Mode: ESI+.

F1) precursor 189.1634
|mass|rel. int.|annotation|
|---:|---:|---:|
|67.0545|3|C5H7+|
|69.0702|1||
|79.0543|3|C6H7+|
|81.0700|20|C6H9+|
|91.0541|4|C7H7+|
|93.0699|13|C7H9+|
|95.0855|30|C7H11+|
|105.0699|11|C8H9+|
|107.0854|19|C8H11+|
|109.1011|10|C8H13+|
|119.0855|12|C9H11+|
|121.1010|5|C9H13+|
|133.1011|27|C10H13+|
|134.1043|1||
|143.0855|1||
|145.1009|4|C11H13+|
|147.1167|14|C11H15+|
|149.0234|4||
|161.1325|10|C12H17+|
|171.1162|1||
|189.1635|100|C14H21+ precursor|
ID: Ion formula C14H21+; adduct and structure open. (p = 1.00). tR 5.8 min.

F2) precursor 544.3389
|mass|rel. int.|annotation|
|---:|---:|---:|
|60.0811|4|C3H10N+|
|63.8936|4||
|83.9204|4||
|86.0964|19|C5H12N+|
|104.1069|76|C5H14NO+|
|119.8529|5||
|184.0730|100|C5H15NO4P+|
|311.0926|5||
|409.3564|5||
ID: [M+H]+ of LPC 20:4, C28H50NO7P (rule-based lipid annotation). tR 6.1 min.

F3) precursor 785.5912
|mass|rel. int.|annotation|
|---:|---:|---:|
|81.0699|4||
|95.0854|4|C7H11+|
|109.1012|4|C8H13+|
|133.1010|4||
|135.1164|6|C10H15+|
|147.1168|4||
|149.1320|5|C11H17+|
|161.1325|4|C12H17+|
|163.1479|4||
|175.1480|5|C13H19+|
|189.1636|3||
|195.1381|4||
|215.1796|9|C16H23+|
|221.1544|5||
|229.1957|4|C17H25+|
|243.2101|6|C18H27+|
|247.1693|4||
|261.1844|3||
|275.2005|3||
|321.2559|6||
|339.2681|14|C24H35O+|
|357.2786|100|C24H37O2+|
|358.2818|12||
ID: Ion formula C48H81O8+; adduct and structure open. Class: Steroids and steroid derivatives. (p = 1.00). tR 5.8 min.
Possible structures for C24H40O4 [2M+H]+ (probability): Deoxycholic acid, CC(CCC(=O)O)C1CCC2C3CCC4CC(O)CCC4(C)C3CC(O)C12C, p=0.30; ChenoDeoxyCholic acid, CC(CCC(=O)O)C1CCC2C3C(O)CC4CC(O)CCC4(C)C3CCC12C, p=0.13; Hyodeoxycholic acid, CC(CCC(=O)O)C1CCC2C3CC(O)C4CC(O)CCC4(C)C3CCC12C, p=0.05; CC(CCC(=O)O)C1CCC2C3CCC4CC(O)CCC4(C)C3C(O)CC12C, p=0.04; 1beta,3alpha-Dihydroxy-5beta-cholan-24-oic Acid, CC(CCC(=O)O)C1CCC2C3CCC4CC(O)CC(O)C4(C)C3CCC12C, p=0.03; other, p=0.45

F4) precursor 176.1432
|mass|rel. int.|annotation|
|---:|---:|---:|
|83.0363|3||
|117.0418|3||
|134.0965|28|C9H12N+|
|135.0441|6||
|152.8654|3||
|176.1430|100|C12H18N+ precursor|
ID: Ion formula C12H18N+; adduct and structure open. (p = 0.97). tR 6.5 min.

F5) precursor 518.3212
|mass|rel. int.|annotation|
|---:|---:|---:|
|86.0964|16|C5H12N+|
|104.1069|100|C5H14NO+|
|146.9814|17|C2H5NaO4P+|
|313.2737|8|C19H37O3+|
|459.2477|30|C21H41NaO7P+|
|460.2483|3||
|518.3187|3|C24H50NNaO7P+ precursor|
ID: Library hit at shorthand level: LPC 16:0 | C24H50NO7P | [M+Na]+. (lysophosphatidylcholine). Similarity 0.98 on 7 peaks. tR 6.2 min.

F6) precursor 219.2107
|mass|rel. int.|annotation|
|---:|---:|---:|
|55.0546|6|C4H7+|
|63.0652|5||
|67.0545|21|C5H7+|
|69.0702|8|C5H9+|
|75.9870|4||
|79.0544|19|C6H7+|
|81.0699|41|C6H9+|
|83.0858|6|C6H11+|
|93.0697|45|C7H9+|
|95.0856|33|C7H11+|
|107.0857|40|C8H11+|
|109.1010|12|C8H13+|
|121.1013|58|C9H13+|
|123.1162|11|C9H15+|
|135.1167|70|C10H15+|
|136.1204|8||
|136.9303|6||
|149.1322|49|C11H17+|
|154.9153|5||
|154.9736|10||
|163.1480|34|C12H19+|
|172.9525|5||
|177.1643|10|C13H21+|
|219.2106|100|C16H27+ precursor|
ID: Ion formula C16H27+; adduct and structure open. (p = 1.00). tR 6.2 min.

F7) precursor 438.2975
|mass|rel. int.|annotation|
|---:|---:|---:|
|83.0857|4|C6H11+|
|84.0807|12|C5H10N+|
|155.0099|3|C3H8O5P+|
|266.2839|100|C18H36N+|
|267.2876|13||
|284.2943|46|C18H38NO+|
|285.2972|5||
|364.2611|4|C18H39NO4P+|
|420.2865|18|C21H43NO5P+|
|438.2970|17|C21H45NO6P+ precursor|
ID: Lipid LPE O-16:1 (C21H44NO6P, [M+H]+), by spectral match. Double-bond position and branching are not determined. (ether lysophosphatidylethanolamine). tR 6.4 min.

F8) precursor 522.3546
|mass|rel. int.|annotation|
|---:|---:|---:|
|86.0967|13|C5H12N+|
|104.1070|54|C5H14NO+|
|124.9997|3||
|184.0732|100|C5H15NO4P+|
|487.5524|3||
ID: Level 3: LPC 18:1 | C26H52NO7P | [M+H]+. tR 6.4 min.

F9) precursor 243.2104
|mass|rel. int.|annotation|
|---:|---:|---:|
|81.0698|10|C6H9+|
|93.0697|8|C7H9+|
|95.0854|14|C7H11+|
|105.0699|6|C8H9+|
|107.0853|11|C8H11+|
|109.1011|9|C8H13+|
|119.0857|6|C9H11+|
|121.1010|3|C9H13+|
|133.1010|9|C10H13+|
|135.1167|11|C10H15+|
|145.1012|6|C11H13+|
|147.1166|13|C11H15+|
|149.1322|10|C11H17+|
|159.1167|3|C12H15+|
|161.1325|12|C12H17+|
|173.1323|3|C13H17+|
|177.0183|2||
|187.1482|14|C14H19+|
|201.1639|3|C15H21+|
|215.1798|1|C16H23+|
|225.1639|9||
|243.2105|100|C18H27+ precursor|
ID: Ion formula C18H27+; adduct and structure open. (p = 1.00). tR 5.8 min.

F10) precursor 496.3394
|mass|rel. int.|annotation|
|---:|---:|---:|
|57.0521|4||
|86.0964|23|C5H12N+|
|104.1069|87|C5H14NO+|
|124.9996|5|C2H6O4P+|
|161.8010|4||
|184.0733|100|C5H15NO4P+|
|195.0568|4||
|260.7294|4||
|281.6873|5||
|372.9864|4||
|496.3459|14||
ID: lysophosphatidylcholine; LPC 16:0; C24H50NO7P; [M+H]+. Branching and the place of the chain on the backbone are not determined. tR 6.3 min.

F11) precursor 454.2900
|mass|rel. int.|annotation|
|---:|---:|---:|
|50.0348|6||
|56.8892|5||
|57.0340|8|C3H5O+|
|57.0704|8|C4H9+|
|63.0595|6||
|71.0859|10|C5H11+|
|95.0853|9|C7H11+|
|141.0280|8||
|271.2140|8||
|313.2731|100|C19H37O3+|
ID: Lipid: LPE 16:0 (C21H44NO7P, [M+H]+). tR 6.1 min.

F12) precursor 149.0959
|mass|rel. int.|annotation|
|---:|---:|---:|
|79.0543|3|C6H7+|
|91.0541|3|C7H7+|
|93.0698|16|C7H9+|
|103.0540|1||
|105.0334|4|C7H5O+|
|105.0697|6|C8H9+|
|107.0850|1||
|119.0850|1|C9H11+|
|121.0281|2||
|121.1010|19|C9H13+|
|122.1050|1||
|123.0805|1||
|149.0960|100|C10H13O+ precursor|
ID: Ion formula C10H13O+; adduct and structure open. (p = 1.00). tR 5.8 min.

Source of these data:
Species: Rattus norvegicus
MS platform: Q Exactive
Material: cecum
Extract: 50% MeOH
Setting: site NY
Method: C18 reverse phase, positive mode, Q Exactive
Study: CMI - SEED - Cecum Metabolomics
Accession: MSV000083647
